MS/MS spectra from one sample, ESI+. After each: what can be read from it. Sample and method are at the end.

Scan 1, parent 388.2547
> 89.060 -> 96 (C4H9O2+ (*CCOCCO))
> 103.039 -> 4
> 107.070 -> 5 (C4H11O3+ (*OCCOCCO))
> 133.086 -> 84 (C6H13O3+ (*CCOCCOCCO))
> 134.087 -> 9
> 177.113 -> 47 (C8H17O4+ (*CCOCCOCCOCCO))
> 178.115 -> 3
> 221.139 -> 10
> 239.150 -> 3
> 265.166 -> 3
> 283.172 -> 6
> 327.202 -> 6 (C14H31O8+ (*OCCOCCOCCOCCOCCOCCOCCO))
> 371.227 -> 100 (C16H35O9+ loss of NH3)
> 372.233 -> 11
Interpretation: Best structure, with high confidence: Octaethylene glycol, OCCOCCOCCOCCOCCOCCOCCOCCO (C16H34O9, [M+NH4]+). Class: Organooxygen compounds. tR 2.4 min.
Chance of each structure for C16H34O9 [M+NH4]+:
- Octaethylene glycol, OCCOCCOCCOCCOCCOCCOCCOCCO 0.90
- not listed 0.10

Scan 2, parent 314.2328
> 81.071 -> 29 (C6H9+)
> 89.060 -> 11
> 90.093 -> 31
> 93.068 -> 6
> 119.086 -> 13 (C9H11+)
> 144.046 -> 5
> 161.133 -> 65 (C12H17+)
> 162.137 -> 9
> 168.068 -> 7
> 175.095 -> 5
> 179.142 -> 15 (C12H19O+)
> 207.135 -> 12
> 312.210 -> 14
> 314.232 -> 100 (C17H32NO4+ precursor)
Interpretation: The ion is C17H32NO4+. tR 2.4 min.

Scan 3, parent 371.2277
> 87.044 -> 5 (C4H7O2+)
> 89.060 -> 100 (C4H9O2+)
> 90.063 -> 5
> 131.069 -> 3
> 133.086 -> 95 (C6H13O3+)
> 134.091 -> 5
> 135.102 -> 2
> 177.112 -> 36 (C8H17O4+)
> 178.114 -> 3
> 221.137 -> 2
> 283.170 -> 6
> 327.199 -> 4
> 371.229 -> 18 (C16H35O9+ precursor)
Interpretation: The ion is C16H35O9+. Class: Organooxygen compounds. tR 2.4 min.

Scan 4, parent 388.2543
> 89.060 -> 87 (C4H9O2+ (*CCOCCO))
> 90.064 -> 4
> 103.038 -> 7 (C4H7O3+)
> 131.070 -> 6 (C6H11O3+)
> 133.087 -> 100 (C6H13O3+ (*CCOCCOCCO))
> 134.091 -> 8
> 175.098 -> 4
> 177.112 -> 43 (C8H17O4+ (*CCOCCOCCOCCO))
> 178.112 -> 4
> 221.137 -> 9
> 283.172 -> 6
> 327.203 -> 7 (C14H31O8+ (*OCCOCCOCCOCCOCCOCCOCCO))
> 371.227 -> 96 (C16H35O9+ loss of NH3)
> 372.232 -> 18
Interpretation: Best structure, with high confidence: Octaethylene glycol, OCCOCCOCCOCCOCCOCCOCCOCCO (C16H34O9, [M+NH4]+). Class: Organooxygen compounds. tR 2.4 min.
Chance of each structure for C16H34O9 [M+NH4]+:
- Octaethylene glycol, OCCOCCOCCOCCOCCOCCOCCOCCO 0.90
- not listed 0.10

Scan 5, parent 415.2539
> 87.043 -> 5 (C4H7O2+)
> 89.061 -> 100 (C4H9O2+ (*CCOCCO))
> 90.064 -> 7
> 107.070 -> 4 (C4H11O3+ (*OCCOCCO))
> 131.071 -> 4 (C6H11O3+)
> 133.086 -> 93 (C6H13O3+ (*CCOCCOCCO))
> 134.090 -> 7
> 177.111 -> 34 (C8H17O4+ (*CCOCCOCCOCCO))
> 178.118 -> 3
> 195.123 -> 3 (C8H19O5+ (*OCCOCCOCCOCCO))
> 221.140 -> 5 (C10H21O5+ (*CCOCCOCCOCCOCCO))
> 327.201 -> 4 (C14H31O8+ (*OCCOCCOCCOCCOCCOCCOCCO))
> 371.225 -> 3
> 415.257 -> 15 (C18H39O10+ precursor)
Interpretation: Neutral formula C18H38O10 ([M+H]+); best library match Nonaethylene glycol, SMILES OCCOCCOCCOCCOCCOCCOCCOCCOCCO. tR 2.5 min.

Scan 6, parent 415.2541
> 87.044 -> 7 (C4H7O2+)
> 89.060 -> 98 (C4H9O2+ (*CCOCCO))
> 90.063 -> 3
> 107.070 -> 3 (C4H11O3+ (*OCCOCCO))
> 131.071 -> 6 (C6H11O3+)
> 133.087 -> 100 (C6H13O3+ (*CCOCCOCCO))
> 134.090 -> 7
> 177.112 -> 28 (C8H17O4+ (*CCOCCOCCOCCO))
> 178.117 -> 2
> 221.137 -> 6
> 239.152 -> 7
> 283.175 -> 2 (C12H27O7+ (*OCCOCCOCCOCCOCCOCCO))
> 327.202 -> 2 (C14H31O8+ (*OCCOCCOCCOCCOCCOCCOCCO))
> 415.251 -> 21 (C18H39O10+ precursor)
Interpretation: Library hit: Nonaethylene glycol; C18H38O10; [M+H]+; OCCOCCOCCOCCOCCOCCOCCOCCOCCO. (Organic oxygen compounds / Organooxygen compounds). tR 2.5 min.

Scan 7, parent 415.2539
> 87.045 -> 6
> 89.060 -> 100 (C4H9O2+ (*CCOCCO))
> 90.065 -> 6
> 107.072 -> 3
> 131.070 -> 2 (C6H11O3+)
> 133.086 -> 77 (C6H13O3+ (*CCOCCOCCO))
> 134.088 -> 2
> 177.112 -> 29 (C8H17O4+ (*CCOCCOCCOCCO))
> 178.117 -> 4
> 216.122 -> 6
> 221.140 -> 5 (C10H21O5+ (*CCOCCOCCOCCOCCO))
> 283.171 -> 3
> 371.225 -> 4
> 415.255 -> 12 (C18H39O10+ precursor)
Interpretation: Putatively Nonaethylene glycol (C18H38O10, [M+H]+): OCCOCCOCCOCCOCCOCCOCCOCCOCCO. tR 2.5 min.

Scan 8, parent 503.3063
> 87.044 -> 9 (C4H7O2+)
> 89.060 -> 84 (C4H9O2+ (*CCOCCO))
> 90.064 -> 5
> 91.076 -> 5 (C4H11O2+ (*CCOCCO))
> 103.040 -> 22 (C4H7O3+)
> 131.070 -> 7 (C6H11O3+)
> 133.086 -> 100 (C6H13O3+ (*CCOCCOCCO))
> 147.066 -> 8 (C6H11O4+)
> 163.099 -> 8
> 177.111 -> 45
> 178.116 -> 6
> 221.135 -> 9
> 459.278 -> 9 (C20H43O11+ loss of C2H4O)
> 503.302 -> 9 (C22H47O12+ precursor)
Interpretation: Best structure, with high confidence: undecaethylene glycol, OCCOCCOCCOCCOCCOCCOCCOCCOCCOCCOCCO (C22H46O12, [M+H]+). Class: Organooxygen compounds. tR 2.5 min.
Chance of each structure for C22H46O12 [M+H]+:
- undecaethylene glycol, OCCOCCOCCOCCOCCOCCOCCOCCOCCOCCOCCO 0.92
- not listed 0.08

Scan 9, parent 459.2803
> 87.045 -> 6 (C4H7O2+)
> 89.060 -> 100 (C4H9O2+)
> 90.064 -> 4
> 107.071 -> 3 (C4H11O3+)
> 131.070 -> 4 (C6H11O3+)
> 133.086 -> 95 (C6H13O3+)
> 134.090 -> 5
> 177.112 -> 38 (C8H17O4+)
> 178.115 -> 2
> 221.138 -> 6 (C10H21O5+)
> 283.178 -> 2
> 371.226 -> 3 (C16H35O9+ loss of C4H8O2)
> 415.255 -> 4 (C18H39O10+ loss of C2H4O)
> 459.279 -> 12 (C20H43O11+ precursor)
Interpretation: Level 3: C20H42O11 | [M+H]+ | decaethylene glycol or isomer | OCCOCCOCCOCCOCCOCCOCCOCCOCCOCCO. tR 2.5 min.

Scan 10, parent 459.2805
> 87.045 -> 7 (C4H7O2+)
> 89.060 -> 88 (C4H9O2+)
> 90.065 -> 4
> 107.071 -> 5 (C4H11O3+)
> 131.073 -> 5
> 133.086 -> 100 (C6H13O3+)
> 134.088 -> 5
> 175.096 -> 3 (C8H15O4+)
> 177.112 -> 33 (C8H17O4+)
> 221.139 -> 6 (C10H21O5+)
> 283.169 -> 2
> 371.227 -> 4 (C16H35O9+ loss of C4H8O2)
> 415.252 -> 2 (C18H39O10+ loss of C2H4O)
> 459.280 -> 12 (C20H43O11+ precursor)
Interpretation: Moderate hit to decaethylene glycol, OCCOCCOCCOCCOCCOCCOCCOCCOCCOCCO; C20H42O11 as [M+H]+. The formula is firmer than the structure. tR 2.5 min.

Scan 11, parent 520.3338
> 87.046 -> 12
> 89.060 -> 85 (C4H9O2+)
> 103.039 -> 16
> 133.086 -> 100 (C6H13O3+)
> 175.097 -> 5 (C8H15O4+)
> 177.112 -> 56 (C8H17O4+)
> 221.139 -> 18 (C10H21O5+)
> 283.174 -> 4
> 327.200 -> 5
> 415.252 -> 5
> 459.278 -> 6
> 503.307 -> 74 (C22H47O12+ loss of NH3)
> 504.309 -> 16
> 520.334 -> 20 (C22H50NO12+ precursor)
Interpretation: Tentative: undecaethylene glycol (C22H46O12, [M+NH4]+), OCCOCCOCCOCCOCCOCCOCCOCCOCCOCCOCCO, or a close isomer. tR 2.5 min.

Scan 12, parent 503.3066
> 87.044 -> 8 (C4H7O2+)
> 89.060 -> 94 (C4H9O2+ (*CCOCCO))
> 90.064 -> 3
> 103.039 -> 3
> 107.071 -> 5 (C4H11O3+ (*OCCOCCO))
> 131.071 -> 4 (C6H11O3+)
> 133.086 -> 100 (C6H13O3+ (*CCOCCOCCO))
> 134.089 -> 5
> 177.112 -> 34 (C8H17O4+ (*CCOCCOCCOCCO))
> 178.115 -> 3
> 221.139 -> 8 (C10H21O5+ (*CCOCCOCCOCCOCCO))
> 239.148 -> 2 (C10H23O6+ (*OCCOCCOCCOCCOCCO))
> 265.163 -> 3 (C12H25O6+ (*CCOCCOCCOCCOCCOCCO))
> 503.307 -> 9 (C22H47O12+ precursor)
Interpretation: [M+H]+ of undecaethylene glycol (C22H46O12); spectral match. OCCOCCOCCOCCOCCOCCOCCOCCOCCOCCOCCO May be an in-source fragment of scan 11. tR 2.5 min.

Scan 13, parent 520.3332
> 87.044 -> 11 (C4H7O2+)
> 89.060 -> 79 (C4H9O2+)
> 103.039 -> 21
> 131.070 -> 6 (C6H11O3+)
> 133.086 -> 100 (C6H13O3+)
> 134.089 -> 5
> 175.097 -> 8 (C8H15O4+)
> 177.112 -> 52 (C8H17O4+)
> 221.138 -> 16 (C10H21O5+)
> 265.166 -> 6
> 459.281 -> 7
> 503.308 -> 71 (C22H47O12+ loss of NH3)
> 504.309 -> 17
> 520.334 -> 22 (C22H50NO12+ precursor)
Interpretation: C22H46O12, [M+NH4]+: undecaethylene glycol or an isomer (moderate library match). OCCOCCOCCOCCOCCOCCOCCOCCOCCOCCOCCO. tR 2.5 min.

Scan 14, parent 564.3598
> 87.045 -> 12 (C4H7O2+)
> 89.060 -> 93 (C4H9O2+)
> 103.039 -> 44
> 133.086 -> 100 (C6H13O3+)
> 134.089 -> 7
> 147.066 -> 7
> 175.095 -> 7
> 177.112 -> 50 (C8H17O4+)
> 178.115 -> 7
> 221.139 -> 13 (C10H21O5+)
> 265.164 -> 8 (C12H25O6+)
> 547.333 -> 80 (C24H51O13+ loss of NH3)
> 548.335 -> 16
> 564.358 -> 36 (C24H54NO13+ precursor)
Interpretation: Level 3: C24H50O13 | [M+NH4]+ | dodecaethylene glycol or isomer | OCCOCCOCCOCCOCCOCCOCCOCCOCCOCCOCCOCCO. (Organic oxygen compounds / Organooxygen compounds). tR 2.6 min.

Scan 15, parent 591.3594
> 87.045 -> 11 (C4H7O2+)
> 89.060 -> 97 (C4H9O2+)
> 103.039 -> 10
> 107.071 -> 5
> 131.070 -> 7 (C6H11O3+)
> 133.086 -> 100 (C6H13O3+)
> 134.090 -> 5
> 175.096 -> 6 (C8H15O4+)
> 177.112 -> 50 (C8H17O4+)
> 178.117 -> 7
> 221.138 -> 14 (C10H21O5+)
> 265.165 -> 3 (C12H25O6+)
> 309.188 -> 4
> 591.359 -> 15 (C26H55O14+ precursor)
Interpretation: Tentative: HO-PEG13-OH (C26H54O14, [M+H]+), OCCOCCOCCOCCOCCOCCOCCOCCOCCOCCOCCOCCOCCO, or a close isomer. tR 2.6 min.

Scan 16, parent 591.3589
> 87.044 -> 12 (C4H7O2+)
> 89.060 -> 93 (C4H9O2+ (*CCOCCO))
> 90.064 -> 4
> 103.039 -> 6
> 107.070 -> 3
> 131.070 -> 6 (C6H11O3+)
> 133.086 -> 100 (C6H13O3+ (*CCOCCOCCO))
> 134.089 -> 7
> 175.097 -> 6 (C8H15O4+)
> 177.112 -> 44 (C8H17O4+ (*CCOCCOCCOCCO))
> 221.139 -> 10 (C10H21O5+ (*CCOCCOCCOCCOCCO))
> 265.166 -> 5 (C12H25O6+ (*CCOCCOCCOCCOCCOCCO))
> 309.189 -> 4
> 591.362 -> 11 (C26H55O14+ precursor)
Interpretation: [M+H]+ of HO-PEG13-OH (C26H54O14); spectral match. OCCOCCOCCOCCOCCOCCOCCOCCOCCOCCOCCOCCOCCO. tR 2.6 min.

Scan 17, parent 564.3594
> 87.044 -> 20 (C4H7O2+)
> 89.061 -> 88 (C4H9O2+)
> 103.039 -> 43
> 131.069 -> 11
> 133.086 -> 100 (C6H13O3+)
> 147.067 -> 9
> 175.098 -> 12 (C8H15O4+)
> 177.112 -> 59 (C8H17O4+)
> 178.115 -> 8
> 221.139 -> 19 (C10H21O5+)
> 371.229 -> 6
> 547.332 -> 80 (C24H51O13+ loss of NH3)
> 548.338 -> 14
> 564.362 -> 20 (C24H54NO13+ precursor)
Interpretation: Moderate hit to dodecaethylene glycol, OCCOCCOCCOCCOCCOCCOCCOCCOCCOCCOCCOCCO; C24H50O13 as [M+NH4]+. The formula is firmer than the structure. (Organic oxygen compounds / Organooxygen compounds). tR 2.6 min.

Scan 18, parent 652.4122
> 87.044 -> 15 (C4H7O2+)
> 89.061 -> 82 (C4H9O2+)
> 103.039 -> 40
> 131.070 -> 9 (C6H11O3+)
> 133.086 -> 100 (C6H13O3+)
> 147.065 -> 7
> 175.096 -> 10 (C8H15O4+)
> 177.112 -> 54 (C8H17O4+)
> 191.091 -> 6
> 221.136 -> 14
> 265.164 -> 10
> 635.386 -> 75 (C28H59O15+ loss of NH3)
> 636.387 -> 18
> 652.412 -> 68 (C28H62NO15+ precursor)
Interpretation: Level 3: C28H58O15 | [M+NH4]+ | HO-PEG14-OH or isomer | OCCOCCOCCOCCOCCOCCOCCOCCOCCOCCOCCOCCOCCOCCO. tR 2.6 min.

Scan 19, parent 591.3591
> 87.045 -> 11 (C4H7O2+)
> 89.060 -> 95 (C4H9O2+)
> 90.065 -> 5
> 131.070 -> 4 (C6H11O3+)
> 133.086 -> 100 (C6H13O3+)
> 134.090 -> 7
> 175.096 -> 7 (C8H15O4+)
> 177.113 -> 44 (C8H17O4+)
> 219.121 -> 5
> 221.140 -> 9 (C10H21O5+)
> 265.164 -> 4 (C12H25O6+)
> 309.188 -> 5
> 415.250 -> 3
> 591.357 -> 18 (C26H55O14+ precursor)
Interpretation: [M+H]+ of C26H54O14. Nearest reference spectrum HO-PEG13-OH, OCCOCCOCCOCCOCCOCCOCCOCCOCCOCCOCCOCCOCCO; the fit is partial, so an isomer is as likely. tR 2.6 min.

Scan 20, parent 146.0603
> 91.056 -> 12
> 117.058 -> 14 (C8H7N+•)
> 118.065 -> 100 (C8H8N+ loss of CO)
> 146.061 -> 82 (C9H8NO+ precursor)
Interpretation: The ion is C9H8NO+. tR 2.7 min.

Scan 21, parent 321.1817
> 83.087 -> 15
> 108.082 -> 39 (C7H10N+)
> 126.092 -> 27 (C7H12NO+)
> 136.076 -> 37 (C8H10NO+)
> 150.091 -> 58 (C9H12NO+)
> 168.102 -> 100 (C9H14NO2+)
> 178.087 -> 56 (C10H12NO2+)
> 196.096 -> 51 (C10H14NO3+)
> 215.128 -> 14 (C11H19O4+)
> 275.176 -> 33 (C16H23N2O2+ loss of CH2O2)
> 293.187 -> 38 (C16H25N2O3+ loss of CO)
> 303.171 -> 62 (C17H23N2O3+ loss of H2O)
> 304.174 -> 11
> 321.181 -> 32 (C17H25N2O4+ precursor)
Interpretation: Likely formula C17H24N2O4 ([M+H]+, ion C17H25N2O4+). tR 2.8 min.

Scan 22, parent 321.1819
> 83.086 -> 17 (C6H11+)
> 108.081 -> 42 (C7H10N+)
> 126.093 -> 33
> 136.076 -> 35 (C8H10NO+)
> 150.092 -> 54 (C9H12NO+)
> 168.102 -> 100 (C9H14NO2+)
> 178.086 -> 54 (C10H12NO2+)
> 196.097 -> 59 (C10H14NO3+)
> 215.128 -> 15 (C11H19O4+)
> 275.178 -> 33
> 293.187 -> 26 (C16H25N2O3+ loss of CO)
> 303.171 -> 88 (C17H23N2O3+ loss of H2O)
> 304.178 -> 13 (C17H24N2O3+•)
> 321.180 -> 36 (C17H25N2O4+ precursor)
Interpretation: Likely formula C17H24N2O4 ([M+H]+, ion C17H25N2O4+). tR 2.8 min.

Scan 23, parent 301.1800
> 121.065 -> 100 (C8H9O+)
> 135.081 -> 22 (C9H11O+)
> 147.081 -> 41 (C10H11O+)
> 149.096 -> 30 (C10H13O+)
> 159.079 -> 10
> 161.096 -> 10 (C11H13O+)
> 163.111 -> 9 (C11H15O+)
> 171.080 -> 13 (C12H11O+)
> 173.097 -> 26 (C12H13O+)
> 187.112 -> 10 (C13H15O+)
> 265.159 -> 29 (C19H21O+ loss of 2 H2O)
> 283.169 -> 74 (C19H23O2+ loss of H2O)
> 284.173 -> 20
> 301.180 -> 42 (C19H25O3+ precursor)
Interpretation: Likely formula C19H24O3 ([M+H]+, ion C19H25O3+). Class: Steroids and steroid derivatives. tR 2.9 min.
Chance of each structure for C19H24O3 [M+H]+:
- CC12C=CC(=O)C=C1CCC1C2C(O)CC2(C)C(=O)CCC12 0.15
- CC12C=CC(=O)CC1=CC(O)C1C2CCC2(C)C(=O)CCC12 0.04
- CC12C=CC(=O)C=C1CCC1C2CC(O)C2(C)C(=O)CCC12 0.03
- 14-Hydroxyandrosta-1,4-diene-3,17-dione, CC12C=CC(=O)C=C1CCC1C2CCC2(C)C(=O)CCC12O 0.03
- not listed 0.75

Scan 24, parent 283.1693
> 97.065 -> 10 (C6H9O+)
> 105.070 -> 9 (C8H9+)
> 121.065 -> 48 (C8H9O+)
> 123.078 -> 9
> 147.079 -> 42
> 149.097 -> 30 (C10H13O+)
> 158.073 -> 13 (C11H10O+•)
> 159.081 -> 17 (C11H11O+)
> 171.082 -> 23
> 173.095 -> 26
> 187.113 -> 13 (C13H15O+ loss of C6H8O)
> 239.146 -> 9
> 265.162 -> 14
> 283.170 -> 100 (C19H23O2+ precursor)
Interpretation: The ion is C19H23O2+. tR 2.9 min.
Chance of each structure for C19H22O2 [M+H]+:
- CC12C=CC(=O)C=C1CCC1=C2CCC2(C)C(=O)CCC12 0.30
- not listed 0.70

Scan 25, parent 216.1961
> 86.061 -> 11 (C4H8NO+)
> 100.076 -> 18 (C5H10NO+)
> 118.087 -> 2
> 156.177 -> 11
> 164.101 -> 2
> 165.063 -> 2
> 197.231 -> 3
> 198.185 -> 96 (C12H24NO+ loss of H2O)
> 198.231 -> 2
> 199.192 -> 6
> 216.196 -> 100 (C12H26NO2+ precursor)
Interpretation: Likely formula C12H25NO2 ([M+H]+, ion C12H26NO2+). tR 2.9 min.

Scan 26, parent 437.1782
> 105.069 -> 7
> 119.086 -> 7 (C9H11+)
> 129.069 -> 6
> 130.066 -> 7
> 133.102 -> 7 (C10H13+)
> 134.105 -> 7
> 142.078 -> 11 (C11H10+•)
> 144.046 -> 19
> 175.110 -> 8 (C10H16NaO+)
> 235.133 -> 25 (C14H19O3+)
> 317.138 -> 13
> 377.157 -> 55 (C18H26NaO7+ loss of C2H4O2)
> 378.160 -> 10
> 437.177 -> 100 (C20H30NaO9+ precursor)
Interpretation: Likely formula C20H30O9 ([M+Na]+, ion C20H30NaO9+). Class: Carboxylic acids and derivatives. tR 3.1 min.
Chance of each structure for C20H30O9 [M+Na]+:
- C=C(CCOC(C)=O)CC1CC(OC(C)=O)C(OC(C)=O)C(CCOC(C)=O)O1 0.11
- CC(=O)OC(C)CC(CC(CC1CC2CC(CC(=O)O2)O1)OC(C)=O)OC(C)=O (in silico) 0.09
- CC(=O)OC(C)CC(CC(CC1CC(OC(C)=O)C=CO1)OC(C)=O)OC(C)=O (in silico) 0.05
- C=CC(CC(COC(C)=O)OC(C)=O)OC(C=C)CC(COC(C)=O)OC(C)=O 0.04
- not listed 0.71

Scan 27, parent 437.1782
> 91.055 -> 5 (C7H7+)
> 115.054 -> 5 (C9H7+)
> 117.072 -> 7
> 119.086 -> 8 (C9H11+)
> 130.066 -> 6
> 133.102 -> 8 (C10H13+)
> 144.045 -> 17
> 175.111 -> 10 (C12H15O+)
> 235.132 -> 25
> 317.135 -> 14 (C16H22NaO5+)
> 377.155 -> 69 (C18H26NaO7+ loss of C2H4O2)
> 378.163 -> 9 (C18H27NaO7+•)
> 379.162 -> 5
> 437.176 -> 100 (C20H30NaO9+ precursor)
Interpretation: Likely formula C20H30O9 ([M+Na]+, ion C20H30NaO9+). tR 3.1 min.
Chance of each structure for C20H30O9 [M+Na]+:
- C=C(CCOC(C)=O)CC1CC(OC(C)=O)C(OC(C)=O)C(CCOC(C)=O)O1 0.11
- CC(=O)OC(C)CC(CC(CC1CC2CC(CC(=O)O2)O1)OC(C)=O)OC(C)=O (in silico) 0.09
- CC(=O)OC(C)CC(CC(CC1CC(OC(C)=O)C=CO1)OC(C)=O)OC(C)=O (in silico) 0.05
- C=CC(CC(COC(C)=O)OC(C)=O)OC(C=C)CC(COC(C)=O)OC(C)=O 0.04
- not listed 0.71

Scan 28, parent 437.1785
> 117.069 -> 5
> 119.086 -> 8 (C9H11+)
> 121.063 -> 6 (C6H10NaO+)
> 130.066 -> 5
> 144.044 -> 9
> 175.111 -> 8 (C12H15O+)
> 235.134 -> 24 (C14H19O3+)
> 293.179 -> 4
> 317.139 -> 15 (C18H21O5+)
> 318.137 -> 5
> 377.159 -> 41
> 378.157 -> 6
> 379.175 -> 7
> 437.178 -> 100 (C20H30NaO9+ precursor)
Interpretation: Likely formula C20H30O9 ([M+Na]+, ion C20H30NaO9+). Class: Carboxylic acids and derivatives. tR 3.1 min.
Chance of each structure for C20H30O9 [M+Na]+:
- C=C(CCOC(C)=O)CC1CC(OC(C)=O)C(OC(C)=O)C(CCOC(C)=O)O1 0.11
- CC(=O)OC(C)CC(CC(CC1CC2CC(CC(=O)O2)O1)OC(C)=O)OC(C)=O (in silico) 0.09
- CC(=O)OC(C)CC(CC(CC1CC(OC(C)=O)C=CO1)OC(C)=O)OC(C)=O (in silico) 0.05
- C=CC(CC(COC(C)=O)OC(C)=O)OC(C=C)CC(COC(C)=O)OC(C)=O 0.04
- not listed 0.71

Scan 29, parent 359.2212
> 93.070 -> 22 (C7H9+)
> 97.065 -> 34 (C6H9O+)
> 121.064 -> 100 (C8H9O+)
> 147.081 -> 78 (C10H11O+)
> 161.098 -> 21
> 171.080 -> 23 (C12H11O+)
> 173.094 -> 31
> 188.118 -> 22
> 193.050 -> 29 (C10H9O4+)
> 295.206 -> 25 (C21H27O+ loss of CH2O2 + H2O)
> 341.207 -> 27
> 357.174 -> 22
> 357.208 -> 43
> 359.221 -> 52 (C22H31O4+ precursor)
Interpretation: The ion is C22H31O4+. Class: Steroids and steroid derivatives. tR 3.2 min.

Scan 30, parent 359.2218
> 97.065 -> 17 (C6H9O+)
> 109.066 -> 22 (C7H9O+)
> 119.087 -> 12
> 121.064 -> 12
> 145.103 -> 15
> 173.093 -> 18
> 177.128 -> 11 (C12H17O+)
> 193.053 -> 24
> 295.206 -> 11 (C21H27O+ loss of CH2O2 + H2O)
> 313.216 -> 29 (C21H29O2+ loss of CH2O2)
> 341.211 -> 13 (C22H29O3+ loss of H2O)
> 357.174 -> 14
> 357.207 -> 17
> 359.221 -> 100 (C22H31O4+ precursor)
Interpretation: The ion is C22H31O4+. Class: Steroids and steroid derivatives. tR 3.2 min.

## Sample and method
Species: Homo sapiens
Mass spectrometer: maXis
Preparation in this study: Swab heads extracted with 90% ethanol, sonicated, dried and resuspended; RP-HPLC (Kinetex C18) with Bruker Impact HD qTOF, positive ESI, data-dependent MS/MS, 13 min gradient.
Method: RP C18 LC-MS/MS positive, maXis qTOF
Extract: 90% ethanol
Material: feces (swab extract)
Title: AMG 500 antibiotics 09222016
